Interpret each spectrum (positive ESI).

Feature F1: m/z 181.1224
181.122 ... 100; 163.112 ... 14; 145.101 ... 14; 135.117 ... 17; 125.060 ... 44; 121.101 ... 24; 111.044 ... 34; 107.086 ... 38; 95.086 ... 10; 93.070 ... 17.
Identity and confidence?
Ion C11H17O2+, likely [M+H]+ of C11H16O2; structure open. Observed at 440 s.
Assigned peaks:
93.070: C7H9+
95.086: C7H11+
107.086: C8H11+
111.044: C6H7O2+
121.101: C9H13+
125.060: C7H9O2+
135.117: C10H15+
145.101: C11H13+
163.112: C11H15O+
181.122: precursor

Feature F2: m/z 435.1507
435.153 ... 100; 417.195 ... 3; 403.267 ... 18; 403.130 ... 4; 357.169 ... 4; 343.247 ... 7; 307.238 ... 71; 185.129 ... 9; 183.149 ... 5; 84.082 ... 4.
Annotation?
No confident match or formula. Observed at 444 s.

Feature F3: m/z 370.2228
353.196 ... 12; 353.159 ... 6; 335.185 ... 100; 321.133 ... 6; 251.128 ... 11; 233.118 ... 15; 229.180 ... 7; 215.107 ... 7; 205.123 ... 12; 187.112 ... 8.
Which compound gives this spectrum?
Ion C19H32NO6+, likely [M+NH4]+ of C19H28O6; structure open. Observed at 445 s.
Assigned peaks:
187.112: C13H15O+
205.123: C13H17O2+
229.180: C13H25O3+
251.128: C14H19O4+
335.185: C19H27O5+
353.196: C19H29O6+

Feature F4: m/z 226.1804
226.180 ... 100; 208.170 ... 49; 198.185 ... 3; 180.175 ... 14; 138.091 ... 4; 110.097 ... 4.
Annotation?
Ion C13H24NO2+, likely [M+H]+ of C13H23NO2; structure open. Observed at 447 s.
Assigned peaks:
110.097: C7H12N+
138.091: C8H12NO+
180.175: C12H22N+
198.185: C12H24NO+
208.170: C13H22NO+
226.180: precursor

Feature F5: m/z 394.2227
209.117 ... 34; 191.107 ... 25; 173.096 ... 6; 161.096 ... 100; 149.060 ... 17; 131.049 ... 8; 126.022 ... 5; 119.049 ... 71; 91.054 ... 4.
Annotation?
Ion C21H32NO6+, likely [M+NH4]+ of C21H28O6; structure open. Observed at 447 s.
Assigned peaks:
91.054: C7H7+
119.049: C8H7O+
131.049: C9H7O+
149.060: C9H9O2+
161.096: C11H13O+
173.096: C12H13O+
191.107: C12H15O2+
209.117: C12H17O3+
Chance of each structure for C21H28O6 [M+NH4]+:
Bisphenol A bis(2,3-dihydroxypropyl) ether, CC(C)(c1ccc(OCC(O)CO)cc1)c1ccc(OCC(O)CO)cc1 (0.33)
CC(C)(c1ccccc1OCC(O)CO)c1ccccc1OCC(O)CO (0.04)
none of these (0.63)

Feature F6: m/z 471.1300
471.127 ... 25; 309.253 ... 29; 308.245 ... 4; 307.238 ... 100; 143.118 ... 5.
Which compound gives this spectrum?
Unassigned. Observed at 448 s.

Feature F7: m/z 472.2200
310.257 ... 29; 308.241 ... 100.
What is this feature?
No confident match or formula. Observed at 449 s.

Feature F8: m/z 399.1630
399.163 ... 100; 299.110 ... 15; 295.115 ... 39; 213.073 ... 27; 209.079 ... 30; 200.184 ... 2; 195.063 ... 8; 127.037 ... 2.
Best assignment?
Ion C17H28NaO9+, likely [M+Na]+ of C17H28O9; structure open. Observed at 449 s.
Assigned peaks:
127.037: C4H8NaO3+
195.063: C8H12NaO4+
209.079: C9H14NaO4+
213.073: C8H14NaO5+
295.115: C13H20NaO6+
299.110: C12H20NaO7+
399.163: precursor
Chance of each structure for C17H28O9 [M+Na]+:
COC(=O)CC(C)OC(=O)CC(C)OC(=O)CC(C)OC(=O)CC(C)O (in silico) (0.20)
none of these (0.80)

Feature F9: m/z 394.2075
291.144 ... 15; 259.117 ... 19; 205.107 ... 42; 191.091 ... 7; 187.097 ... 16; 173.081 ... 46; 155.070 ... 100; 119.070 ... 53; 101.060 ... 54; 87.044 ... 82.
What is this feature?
Ion C17H32NO9+, likely [M+NH4]+ of C17H28O9; structure open. Class: Carboxylic acids and derivatives. Observed at 450 s.
Assigned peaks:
87.044: C4H7O2+
101.060: C5H9O2+
119.070: C5H11O3+
155.070: C8H11O3+
173.081: C8H13O4+
187.097: C9H15O4+
191.091: C8H15O5+
205.107: C9H17O5+
259.117: C12H19O6+
291.144: C13H23O7+

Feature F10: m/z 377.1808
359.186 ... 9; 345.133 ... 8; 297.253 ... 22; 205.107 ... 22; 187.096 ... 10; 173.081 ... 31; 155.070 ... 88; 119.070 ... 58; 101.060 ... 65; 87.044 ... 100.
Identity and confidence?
Ion C17H29O9+, likely [M+H]+ of C17H28O9; structure open. Class: Carboxylic acids and derivatives. Observed at 451 s.
Assigned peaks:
87.044: C4H7O2+
101.060: C5H9O2+
119.070: C5H11O3+
155.070: C8H11O3+
173.081: C8H13O4+
187.096: C9H15O4+
205.107: C9H17O5+

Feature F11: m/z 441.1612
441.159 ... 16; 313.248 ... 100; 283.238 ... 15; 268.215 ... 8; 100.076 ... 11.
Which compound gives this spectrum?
Unknown. Observed at 452 s.

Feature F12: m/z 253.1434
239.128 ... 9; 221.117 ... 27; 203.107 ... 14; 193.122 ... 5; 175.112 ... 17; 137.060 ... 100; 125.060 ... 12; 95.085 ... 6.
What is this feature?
The ion is C14H21O4+. Observed at 453 s.
Assigned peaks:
95.085: C7H11+
125.060: C7H9O2+
137.060: C8H9O2+
175.112: C12H15O+
193.122: C12H17O2+
203.107: C13H15O2+
221.117: C13H17O3+
239.128: C13H19O4+

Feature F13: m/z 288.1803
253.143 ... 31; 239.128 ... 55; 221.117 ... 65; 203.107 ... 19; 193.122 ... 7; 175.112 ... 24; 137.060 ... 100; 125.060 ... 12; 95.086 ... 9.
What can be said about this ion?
Ion C14H26NO5+, likely [M+NH4]+ of C14H22O5; structure open. Observed at 454 s.
Assigned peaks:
95.086: C7H11+
125.060: C7H9O2+
137.060: C8H9O2+
175.112: C12H15O+
193.122: C12H17O2+
203.107: C13H15O2+
221.117: C13H17O3+
239.128: C13H19O4+
253.143: C14H21O4+

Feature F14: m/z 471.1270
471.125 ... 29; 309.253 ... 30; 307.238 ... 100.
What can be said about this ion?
No confident match or formula. Observed at 457 s.

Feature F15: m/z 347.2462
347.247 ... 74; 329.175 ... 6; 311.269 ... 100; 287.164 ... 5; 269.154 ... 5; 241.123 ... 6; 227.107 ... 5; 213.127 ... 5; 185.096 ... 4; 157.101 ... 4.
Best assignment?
No annotation. Observed at 457 s.

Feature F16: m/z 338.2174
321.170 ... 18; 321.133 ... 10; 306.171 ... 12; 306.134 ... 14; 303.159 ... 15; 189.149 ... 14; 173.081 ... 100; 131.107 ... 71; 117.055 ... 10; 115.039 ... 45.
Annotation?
Ion C15H32NO7+, likely [M+NH4]+ of C15H28O7; structure open. Observed at 459 s.
Assigned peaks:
115.039: C5H7O3+
117.055: C5H9O3+
131.107: C7H15O2+
173.081: C8H13O4+
189.149: C10H21O3+

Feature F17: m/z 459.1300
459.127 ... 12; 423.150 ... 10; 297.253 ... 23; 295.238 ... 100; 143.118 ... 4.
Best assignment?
No confident match or formula. Observed at 460 s.

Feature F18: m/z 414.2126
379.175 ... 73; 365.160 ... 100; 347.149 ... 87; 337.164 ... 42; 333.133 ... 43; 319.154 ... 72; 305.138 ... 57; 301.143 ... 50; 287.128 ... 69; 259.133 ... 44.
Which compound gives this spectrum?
Ion C20H32NO8+, likely [M+NH4]+ of C20H28O8; structure open. Observed at 460 s.
Assigned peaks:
287.128: C17H19O4+
301.143: C18H21O4+
305.138: C17H21O5+
319.154: C18H23O5+
333.133: C18H21O6+
337.164: C18H25O6+
347.149: C19H23O6+
365.160: C19H25O7+
379.175: C20H27O7+

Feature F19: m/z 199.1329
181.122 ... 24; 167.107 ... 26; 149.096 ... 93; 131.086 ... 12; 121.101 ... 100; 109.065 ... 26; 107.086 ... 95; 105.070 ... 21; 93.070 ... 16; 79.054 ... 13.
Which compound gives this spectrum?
Ion C11H19O3+, likely [M+H]+ of C11H18O3; structure open. Observed at 466 s.
Assigned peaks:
79.054: C6H7+
93.070: C7H9+
105.070: C8H9+
107.086: C8H11+
109.065: C7H9O+
121.101: C9H13+
131.086: C10H11+
149.096: C10H13O+
167.107: C10H15O2+
181.122: C11H17O2+

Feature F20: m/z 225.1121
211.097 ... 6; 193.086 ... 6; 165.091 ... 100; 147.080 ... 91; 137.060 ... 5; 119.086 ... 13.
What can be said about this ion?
The ion is C12H17O4+. Observed at 469 s.
Assigned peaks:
119.086: C9H11+
137.060: C8H9O2+
147.080: C10H11O+
165.091: C10H13O2+
193.086: C11H13O3+
211.097: C11H15O4+

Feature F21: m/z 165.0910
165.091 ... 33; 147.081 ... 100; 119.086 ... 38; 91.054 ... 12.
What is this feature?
The ion is C10H13O2+. Observed at 470 s.
Assigned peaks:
91.054: C7H7+
119.086: C9H11+
147.081: C10H11O+
165.091: precursor

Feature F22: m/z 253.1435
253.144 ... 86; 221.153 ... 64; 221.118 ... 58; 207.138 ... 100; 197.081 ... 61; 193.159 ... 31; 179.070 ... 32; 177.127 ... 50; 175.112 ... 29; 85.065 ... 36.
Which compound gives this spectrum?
Ion C14H21O4+, likely [M+H]+ of C14H20O4; structure open. Observed at 474 s.
Assigned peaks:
85.065: C5H9O+
175.112: C12H15O+
177.127: C12H17O+
179.070: C10H11O3+
197.081: C10H13O4+
207.138: C13H19O2+
221.118: C13H17O3+
253.144: precursor

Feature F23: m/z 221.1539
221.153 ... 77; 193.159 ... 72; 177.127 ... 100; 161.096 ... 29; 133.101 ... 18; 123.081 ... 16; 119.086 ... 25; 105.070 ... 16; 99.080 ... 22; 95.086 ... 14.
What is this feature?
The ion is C14H21O2+. Observed at 476 s.
Assigned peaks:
95.086: C7H11+
99.080: C6H11O+
105.070: C8H9+
119.086: C9H11+
123.081: C8H11O+
133.101: C10H13+
161.096: C11H13O+
177.127: C12H17O+
193.159: C13H21O+
221.153: precursor

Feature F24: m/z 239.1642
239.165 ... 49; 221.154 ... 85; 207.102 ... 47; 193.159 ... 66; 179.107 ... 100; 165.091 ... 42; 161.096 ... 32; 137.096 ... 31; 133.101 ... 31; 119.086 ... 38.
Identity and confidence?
Ion C14H23O3+, likely [M+H]+ of C14H22O3; structure open. Observed at 477 s.
Assigned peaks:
119.086: C9H11+
133.101: C10H13+
137.096: C9H13O+
161.096: C11H13O+
165.091: C10H13O2+
179.107: C11H15O2+
193.159: C13H21O+
221.154: C14H21O2+
239.165: precursor

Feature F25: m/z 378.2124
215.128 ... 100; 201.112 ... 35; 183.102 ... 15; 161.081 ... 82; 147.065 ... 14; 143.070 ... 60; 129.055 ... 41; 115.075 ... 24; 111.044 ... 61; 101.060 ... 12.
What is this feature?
Ion C17H32NO8+, likely [M+NH4]+ of C17H28O8; structure open. Class: Carboxylic acids and derivatives. Observed at 477 s.
Assigned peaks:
101.060: C5H9O2+
111.044: C6H7O2+
115.075: C6H11O2+
129.055: C6H9O3+
143.070: C7H11O3+
147.065: C6H11O4+
161.081: C7H13O4+
183.102: C10H15O3+
201.112: C10H17O4+
215.128: C11H19O4+
Chance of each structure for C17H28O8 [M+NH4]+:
COC(=O)CCCCC(=O)OCCCCOC(=O)CCCCC(=O)O (in silico) (0.07)
O=C(O)CCCCCC(=O)OCCCCOC(=O)CCCCC(=O)O (in silico) (0.04)
none of these (0.89)

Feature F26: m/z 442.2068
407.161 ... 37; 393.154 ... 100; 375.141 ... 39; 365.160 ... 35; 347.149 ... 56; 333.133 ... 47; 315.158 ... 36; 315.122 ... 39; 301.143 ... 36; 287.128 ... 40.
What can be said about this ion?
Ion C21H32NO9+, likely [M+NH4]+ of C21H28O9; structure open. Observed at 479 s.
Assigned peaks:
301.143: C18H21O4+
315.158: C19H23O4+
333.133: C18H21O6+
347.149: C19H23O6+
365.160: C19H25O7+
393.154: C20H25O8+

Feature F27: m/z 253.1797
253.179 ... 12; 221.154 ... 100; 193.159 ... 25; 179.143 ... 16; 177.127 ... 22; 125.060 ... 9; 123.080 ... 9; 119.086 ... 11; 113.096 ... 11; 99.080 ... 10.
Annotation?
The ion is C15H25O3+. Observed at 481 s.
Assigned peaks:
99.080: C6H11O+
113.096: C7H13O+
119.086: C9H11+
123.080: C8H11O+
125.060: C7H9O2+
177.127: C12H17O+
179.143: C12H19O+
193.159: C13H21O+
221.154: C14H21O2+
253.179: precursor

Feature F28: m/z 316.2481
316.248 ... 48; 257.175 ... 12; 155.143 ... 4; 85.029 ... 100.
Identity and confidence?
Level 3: CAR 10:0 | C17H33NO4 | [M+H]+. Observed at 483 s.
Assigned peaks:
85.029: C4H5O2+
155.143: C10H19O+
257.175: C14H25O4+
316.248: precursor

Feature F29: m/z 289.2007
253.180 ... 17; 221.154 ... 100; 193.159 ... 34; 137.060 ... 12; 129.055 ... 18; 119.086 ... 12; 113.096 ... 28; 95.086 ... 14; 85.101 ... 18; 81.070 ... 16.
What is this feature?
Ion C15H29O5+, likely [M+H]+ of C15H28O5; structure open. Observed at 483 s.
Assigned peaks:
81.070: C6H9+
85.101: C6H13+
95.086: C7H11+
113.096: C7H13O+
119.086: C9H11+
129.055: C6H9O3+
137.060: C8H9O2+
193.159: C13H21O+
221.154: C14H21O2+
253.180: C15H25O3+

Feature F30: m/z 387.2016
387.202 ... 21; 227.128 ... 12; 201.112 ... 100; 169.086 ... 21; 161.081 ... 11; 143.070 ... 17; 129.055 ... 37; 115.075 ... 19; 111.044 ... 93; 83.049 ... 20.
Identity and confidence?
Tentative composition C19H31O8+. Observed at 485 s.
Assigned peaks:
83.049: C5H7O+
111.044: C6H7O2+
115.075: C6H11O2+
129.055: C6H9O3+
143.070: C7H11O3+
161.081: C7H13O4+
169.086: C9H13O3+
201.112: C10H17O4+
227.128: C12H19O4+
387.202: precursor

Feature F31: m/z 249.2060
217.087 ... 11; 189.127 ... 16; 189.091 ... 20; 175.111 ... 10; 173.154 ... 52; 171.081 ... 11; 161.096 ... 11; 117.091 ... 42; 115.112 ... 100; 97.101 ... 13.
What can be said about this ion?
Ion C13H29O4+, likely [M+H]+ of C13H28O4; structure open. Observed at 486 s.
Assigned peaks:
97.101: C7H13+
115.112: C7H15O+
117.091: C6H13O2+
173.154: C10H21O2+

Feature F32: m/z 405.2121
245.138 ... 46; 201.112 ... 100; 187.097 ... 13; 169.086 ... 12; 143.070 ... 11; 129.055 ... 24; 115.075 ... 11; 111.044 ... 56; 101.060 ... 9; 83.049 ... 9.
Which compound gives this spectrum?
Ion C19H33O9+, likely [M+H]+ of C19H32O9; structure open. Observed at 487 s.
Assigned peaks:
83.049: C5H7O+
101.060: C5H9O2+
111.044: C6H7O2+
115.075: C6H11O2+
129.055: C6H9O3+
143.070: C7H11O3+
169.086: C9H13O3+
187.097: C9H15O4+
201.112: C10H17O4+
245.138: C12H21O5+

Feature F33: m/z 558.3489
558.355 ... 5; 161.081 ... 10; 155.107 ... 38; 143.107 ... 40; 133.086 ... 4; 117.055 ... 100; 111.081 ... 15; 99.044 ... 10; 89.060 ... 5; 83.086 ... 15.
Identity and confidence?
Ion C25H52NO12+, likely [M+NH4]+ of C25H48O12; structure open. Class: Carboxylic acids and derivatives. Observed at 489 s.
Assigned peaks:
83.086: C6H11+
89.060: C4H9O2+
99.044: C5H7O2+
111.081: C7H11O+
117.055: C5H9O3+
133.086: C6H13O3+
143.107: C8H15O2+
155.107: C9H15O2+
161.081: C7H13O4+
558.355: precursor

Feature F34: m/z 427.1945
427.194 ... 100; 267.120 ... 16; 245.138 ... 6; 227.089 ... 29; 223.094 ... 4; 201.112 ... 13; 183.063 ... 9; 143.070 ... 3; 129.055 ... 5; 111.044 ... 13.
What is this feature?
Ion C19H32NaO9+, likely [M+Na]+ of C19H32O9; structure open. Observed at 491 s.
Assigned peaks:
111.044: C6H7O2+
129.055: C6H9O3+
143.070: C7H11O3+
183.063: C7H12NaO4+
201.112: C10H17O4+
223.094: C10H16NaO4+
227.089: C9H16NaO5+
245.138: C12H21O5+
267.120: C12H20NaO5+
427.194: precursor

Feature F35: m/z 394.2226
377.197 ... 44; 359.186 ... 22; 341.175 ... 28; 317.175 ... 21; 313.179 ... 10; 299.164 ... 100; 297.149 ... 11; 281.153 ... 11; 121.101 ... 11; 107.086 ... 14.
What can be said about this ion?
Ion C21H32NO6+, likely [M+NH4]+ of C21H28O6; structure open. Observed at 491 s.
Assigned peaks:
107.086: C8H11+
121.101: C9H13+
281.153: C19H21O2+
297.149: C19H21O3+
299.164: C19H23O3+
313.179: C20H25O3+
317.175: C19H25O4+
341.175: C21H25O4+
359.186: C21H27O5+
377.197: C21H29O6+

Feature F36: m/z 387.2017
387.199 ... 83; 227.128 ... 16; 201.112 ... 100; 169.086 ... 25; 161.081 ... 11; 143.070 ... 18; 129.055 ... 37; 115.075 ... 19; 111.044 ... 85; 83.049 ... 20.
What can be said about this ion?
Unassigned. Observed at 492 s.

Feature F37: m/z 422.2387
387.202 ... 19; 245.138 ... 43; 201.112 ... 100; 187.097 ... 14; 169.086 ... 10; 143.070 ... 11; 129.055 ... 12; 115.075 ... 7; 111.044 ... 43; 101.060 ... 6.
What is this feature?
Ion C19H36NO9+, likely [M+NH4]+ of C19H32O9; structure open. Observed at 492 s.
Assigned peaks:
101.060: C5H9O2+
111.044: C6H7O2+
115.075: C6H11O2+
129.055: C6H9O3+
143.070: C7H11O3+
169.086: C9H13O3+
187.097: C9H15O4+
201.112: C10H17O4+
245.138: C12H21O5+
387.202: C19H31O8+

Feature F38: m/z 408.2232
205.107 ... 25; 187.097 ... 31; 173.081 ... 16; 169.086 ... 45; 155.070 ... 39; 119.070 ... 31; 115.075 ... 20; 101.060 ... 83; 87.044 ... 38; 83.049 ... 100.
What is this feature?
Ion C18H34NO9+, likely [M+NH4]+ of C18H30O9; structure open. Class: Carboxylic acids and derivatives. Observed at 495 s.
Assigned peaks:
83.049: C5H7O+
87.044: C4H7O2+
101.060: C5H9O2+
115.075: C6H11O2+
119.070: C5H11O3+
155.070: C8H11O3+
169.086: C9H13O3+
173.081: C8H13O4+
187.097: C9H15O4+
205.107: C9H17O5+

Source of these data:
Source given for the study: environmental samples
Instrument: Q Exactive
Study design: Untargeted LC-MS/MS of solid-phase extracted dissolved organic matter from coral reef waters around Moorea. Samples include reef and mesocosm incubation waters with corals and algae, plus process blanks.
Setting: coral reef, Moorea
Extract: solid-phase extraction (PPL)
Material: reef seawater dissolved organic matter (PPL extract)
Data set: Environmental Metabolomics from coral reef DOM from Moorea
